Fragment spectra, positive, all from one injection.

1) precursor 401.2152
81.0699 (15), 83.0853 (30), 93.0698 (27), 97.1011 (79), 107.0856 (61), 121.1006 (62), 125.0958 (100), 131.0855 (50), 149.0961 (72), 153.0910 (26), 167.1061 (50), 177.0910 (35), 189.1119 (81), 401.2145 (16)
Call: Ion C20H33O8+, likely [M+H]+ of C20H32O8; structure open. tR 255 s.

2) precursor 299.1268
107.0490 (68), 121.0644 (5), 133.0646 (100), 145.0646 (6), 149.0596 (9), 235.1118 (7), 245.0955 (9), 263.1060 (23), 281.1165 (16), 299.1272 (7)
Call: Putatively Enterolactone (C18H18O4, [M+H]+): O=C1OCC(Cc2cccc(O)c2)C1Cc1cccc(O)c1. tR 256 s.

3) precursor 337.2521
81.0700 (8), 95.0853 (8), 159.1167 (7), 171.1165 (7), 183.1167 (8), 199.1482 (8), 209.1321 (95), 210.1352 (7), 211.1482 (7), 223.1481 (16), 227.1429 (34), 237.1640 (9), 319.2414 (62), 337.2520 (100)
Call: Tentative composition C24H33O+. tR 256 s.

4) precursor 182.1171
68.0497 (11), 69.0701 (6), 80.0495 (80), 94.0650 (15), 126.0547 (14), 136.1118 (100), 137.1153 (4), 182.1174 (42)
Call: Ion C10H16NO2+, likely [M+H]+ of C10H15NO2; structure open. tR 257 s.
Chance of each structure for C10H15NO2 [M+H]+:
4-methyl-2-(1h-pyrrol-1-yl)pentanoic acid, CC(C)CC(C(=O)O)n1cccc1 24%
3-methyl-2-pyrrol-1-ylpentanoic acid, CCC(C)C(C(=O)O)n1cccc1 6%
something else 70%

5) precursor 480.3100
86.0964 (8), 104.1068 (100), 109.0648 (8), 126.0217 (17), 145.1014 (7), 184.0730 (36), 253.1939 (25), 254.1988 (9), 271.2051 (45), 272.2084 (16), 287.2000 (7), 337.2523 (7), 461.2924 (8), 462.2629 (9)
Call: Fragments are those of a lysophosphatidylcholine. Mass fits LPC 15:1, C23H46NO7P, as [M+H]+. tR 257 s.

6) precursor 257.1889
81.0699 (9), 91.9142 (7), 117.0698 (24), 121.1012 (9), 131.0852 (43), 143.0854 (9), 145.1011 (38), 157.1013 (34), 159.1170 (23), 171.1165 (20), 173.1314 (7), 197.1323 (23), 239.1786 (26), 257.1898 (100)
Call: Ion formula C18H25O+; adduct and structure open. tR 258 s.

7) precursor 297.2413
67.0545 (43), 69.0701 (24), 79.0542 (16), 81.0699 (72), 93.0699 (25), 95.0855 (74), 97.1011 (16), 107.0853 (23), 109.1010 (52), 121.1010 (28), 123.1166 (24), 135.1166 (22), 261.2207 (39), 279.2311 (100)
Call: Ion formula C18H33O3+; adduct and structure open. tR 261 s.

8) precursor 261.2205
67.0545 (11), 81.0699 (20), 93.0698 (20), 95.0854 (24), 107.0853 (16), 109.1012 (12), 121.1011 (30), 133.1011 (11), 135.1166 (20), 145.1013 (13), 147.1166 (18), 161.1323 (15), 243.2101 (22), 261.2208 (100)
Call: Ion formula C18H29O+; adduct and structure open. tR 261 s.

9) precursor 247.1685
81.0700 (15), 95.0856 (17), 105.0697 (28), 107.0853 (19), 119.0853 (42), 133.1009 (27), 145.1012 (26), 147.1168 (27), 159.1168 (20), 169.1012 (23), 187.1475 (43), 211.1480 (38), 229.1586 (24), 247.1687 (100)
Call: Ion formula C16H23O2+; adduct and structure open. tR 263 s.

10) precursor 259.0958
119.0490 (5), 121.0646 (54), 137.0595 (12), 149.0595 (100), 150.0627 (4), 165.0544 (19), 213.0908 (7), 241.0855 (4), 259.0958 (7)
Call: O-Desmethylangolensin, CC(C(=O)c1ccc(O)cc1O)c1ccc(O)cc1; C15H14O4, [M+H]+. No standard was run. Likely class: Stilbenes. tR 267 s.
Chance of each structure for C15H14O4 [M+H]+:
O-Desmethylangolensin, CC(C(=O)c1ccc(O)cc1O)c1ccc(O)cc1 97%
something else 3%

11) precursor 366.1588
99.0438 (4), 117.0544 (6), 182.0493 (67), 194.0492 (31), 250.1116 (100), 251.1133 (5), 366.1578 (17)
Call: Ion C16H24N5O3S+, likely [M+H]+ of C16H23N5O3S; structure open. tR 267 s.
Chance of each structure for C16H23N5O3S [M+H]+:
CSc1nc(NCC=C(C)C)c2ncn(C3CC(O)C(CO)O3)c2n1 (in silico) 19%
something else 81%

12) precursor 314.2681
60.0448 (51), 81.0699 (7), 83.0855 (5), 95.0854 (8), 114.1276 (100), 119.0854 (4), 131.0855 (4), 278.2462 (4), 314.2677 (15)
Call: Ion formula C18H36NO3+; adduct and structure open. tR 268 s.

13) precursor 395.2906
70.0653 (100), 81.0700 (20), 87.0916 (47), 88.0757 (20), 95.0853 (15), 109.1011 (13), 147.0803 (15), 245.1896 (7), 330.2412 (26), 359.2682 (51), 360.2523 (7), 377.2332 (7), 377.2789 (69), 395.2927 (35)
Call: Ion formula C22H39N2O4+; adduct and structure open. tR 268 s.

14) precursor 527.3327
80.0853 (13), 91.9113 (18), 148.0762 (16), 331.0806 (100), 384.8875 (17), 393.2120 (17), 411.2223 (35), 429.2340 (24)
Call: Unassigned. tR 269 s.

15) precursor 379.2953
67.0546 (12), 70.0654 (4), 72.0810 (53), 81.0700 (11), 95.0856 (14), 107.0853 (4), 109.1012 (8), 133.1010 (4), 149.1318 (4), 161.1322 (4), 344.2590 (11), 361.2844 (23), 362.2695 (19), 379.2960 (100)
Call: Ion C22H39N2O3+, likely [M+H]+ of C22H38N2O3; structure open. tR 269 s.

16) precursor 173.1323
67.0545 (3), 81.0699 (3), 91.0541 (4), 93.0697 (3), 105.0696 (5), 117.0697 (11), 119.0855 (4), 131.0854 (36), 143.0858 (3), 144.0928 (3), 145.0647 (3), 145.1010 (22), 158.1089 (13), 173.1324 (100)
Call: Ion formula C13H17+; adduct and structure open. tR 270 s.

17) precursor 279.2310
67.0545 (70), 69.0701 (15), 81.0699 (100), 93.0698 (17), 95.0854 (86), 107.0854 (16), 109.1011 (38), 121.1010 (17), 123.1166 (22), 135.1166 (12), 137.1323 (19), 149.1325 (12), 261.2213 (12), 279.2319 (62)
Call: Ion formula C18H31O2+; adduct and structure open. tR 270 s.

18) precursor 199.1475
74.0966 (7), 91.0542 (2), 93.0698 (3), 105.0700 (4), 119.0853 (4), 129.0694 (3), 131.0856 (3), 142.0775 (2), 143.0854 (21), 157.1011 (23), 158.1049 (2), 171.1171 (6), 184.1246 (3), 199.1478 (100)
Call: Ion formula C15H19+; adduct and structure open. tR 270 s.

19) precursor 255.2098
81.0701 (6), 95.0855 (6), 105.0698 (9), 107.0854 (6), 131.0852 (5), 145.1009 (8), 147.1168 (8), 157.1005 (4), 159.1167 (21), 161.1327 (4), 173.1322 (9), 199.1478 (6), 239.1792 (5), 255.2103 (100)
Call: Ion formula C19H27+; adduct and structure open. tR 270 s.
Chance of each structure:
Androsterone, CC12CCC3C(CCC4CC(O)CCC43C)C1CCC2=O as [M+H-2H2O]+ 17%
CC12CCCC1C1=CC=C3C=CCCC3(C)C1CC2 as [M+H]+ 16%
something else 67%

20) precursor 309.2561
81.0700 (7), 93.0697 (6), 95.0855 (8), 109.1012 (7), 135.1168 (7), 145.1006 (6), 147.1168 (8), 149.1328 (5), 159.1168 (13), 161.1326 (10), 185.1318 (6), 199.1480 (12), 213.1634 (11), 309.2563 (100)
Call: Ion formula C23H33+; adduct and structure open. This ion alone may not settle the call. tR 270 s.

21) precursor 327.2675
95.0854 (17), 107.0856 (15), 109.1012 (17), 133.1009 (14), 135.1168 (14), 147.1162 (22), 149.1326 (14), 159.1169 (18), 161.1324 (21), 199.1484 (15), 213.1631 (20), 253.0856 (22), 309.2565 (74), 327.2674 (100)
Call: Tentative composition C23H35O+. tR 272 s.
Chance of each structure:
C#CC(C)C1CCC2C3CC=C4CC(O)CCC4(C)C3CCC12C as [M+H]+ 10%
C=C1C=CCC23CCC4C(CCC5CC(O)CCC54C)C2CCC13 as [M+H]+ 4%
C=C=CC(O)C1CCC2C3CCC4CC(O)CCC4(C)C3CCC12C as [M+H-H2O]+ 3%
something else 83%

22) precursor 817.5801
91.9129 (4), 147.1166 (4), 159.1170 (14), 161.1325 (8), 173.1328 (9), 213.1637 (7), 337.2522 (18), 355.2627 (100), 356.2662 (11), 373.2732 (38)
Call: Ion formula C48H81O10+; adduct and structure open. Likely class: Steroids and steroid derivatives. tR 272 s.
Chance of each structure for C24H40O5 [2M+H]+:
Muricholic acid, CC(CCC(=O)O)C1CCC2C3C(O)C(O)C4CC(O)CCC4(C)C3CCC12C 30%
something else 70%

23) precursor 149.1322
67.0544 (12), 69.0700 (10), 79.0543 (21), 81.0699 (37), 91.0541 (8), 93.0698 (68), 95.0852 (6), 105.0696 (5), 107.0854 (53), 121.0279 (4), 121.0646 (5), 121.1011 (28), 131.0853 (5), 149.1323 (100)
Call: Ion formula C11H17+; adduct and structure open. tR 273 s.

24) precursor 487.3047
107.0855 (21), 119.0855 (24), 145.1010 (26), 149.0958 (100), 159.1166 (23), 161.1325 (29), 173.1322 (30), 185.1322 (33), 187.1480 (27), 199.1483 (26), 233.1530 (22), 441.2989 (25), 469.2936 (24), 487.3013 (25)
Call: Ion formula C29H43O6+; adduct and structure open. tR 274 s.

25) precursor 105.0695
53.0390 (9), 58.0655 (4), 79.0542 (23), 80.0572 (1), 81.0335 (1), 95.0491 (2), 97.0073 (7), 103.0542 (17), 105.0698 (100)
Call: Ion formula C8H9+; adduct and structure open. tR 276 s.

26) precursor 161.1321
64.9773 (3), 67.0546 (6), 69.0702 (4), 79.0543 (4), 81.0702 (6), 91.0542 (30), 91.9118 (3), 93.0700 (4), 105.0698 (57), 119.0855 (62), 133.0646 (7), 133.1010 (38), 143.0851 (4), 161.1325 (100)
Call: Ion formula C12H17+; adduct and structure open. tR 276 s.

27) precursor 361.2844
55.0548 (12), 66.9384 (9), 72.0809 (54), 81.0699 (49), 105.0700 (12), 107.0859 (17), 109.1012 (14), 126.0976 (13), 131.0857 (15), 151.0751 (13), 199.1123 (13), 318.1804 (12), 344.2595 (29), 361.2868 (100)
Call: Ion C22H37N2O2+, likely [M+H]+ of C22H36N2O2; structure open. tR 277 s.

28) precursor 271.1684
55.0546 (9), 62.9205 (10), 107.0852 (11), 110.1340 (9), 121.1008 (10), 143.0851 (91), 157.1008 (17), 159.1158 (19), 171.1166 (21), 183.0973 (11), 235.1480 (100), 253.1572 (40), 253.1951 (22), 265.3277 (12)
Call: Ion formula C18H23O2+; adduct and structure open. tR 277 s.

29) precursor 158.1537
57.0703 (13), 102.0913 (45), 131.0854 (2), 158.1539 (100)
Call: Ion C9H20NO+, likely [M+H]+ of C9H19NO; structure open. tR 278 s.

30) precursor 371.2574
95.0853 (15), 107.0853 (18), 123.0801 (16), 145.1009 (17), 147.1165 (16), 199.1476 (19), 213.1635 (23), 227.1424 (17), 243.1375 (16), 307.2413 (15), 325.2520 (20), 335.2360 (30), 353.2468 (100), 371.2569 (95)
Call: Ion formula C24H35O3+; adduct and structure open. tR 279 s.

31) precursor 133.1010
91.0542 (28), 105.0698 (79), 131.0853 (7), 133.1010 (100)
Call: Ion formula C10H13+; adduct and structure open. tR 281 s.

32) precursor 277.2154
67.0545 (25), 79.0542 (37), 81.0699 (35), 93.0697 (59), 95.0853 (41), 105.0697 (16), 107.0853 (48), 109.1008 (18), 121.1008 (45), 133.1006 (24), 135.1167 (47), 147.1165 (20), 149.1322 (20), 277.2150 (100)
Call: Ion formula C18H29O2+; adduct and structure open. tR 283 s.

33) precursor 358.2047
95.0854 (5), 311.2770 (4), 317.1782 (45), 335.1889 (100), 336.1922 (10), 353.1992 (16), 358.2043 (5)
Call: No annotation. tR 287 s.

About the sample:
Organism or sample type: Mus musculus
Acquired on: Q Exactive
Time: necropsy
Extract: methanol-water (1:1)
Latitude and longitude as deposited: 42.06 N, 87.67 W
Sleep: ad libitum
Method: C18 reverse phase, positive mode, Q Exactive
Treatment: MV
Material: stool
Strain: C57BL/6N
Study: ONR Primary - Stool
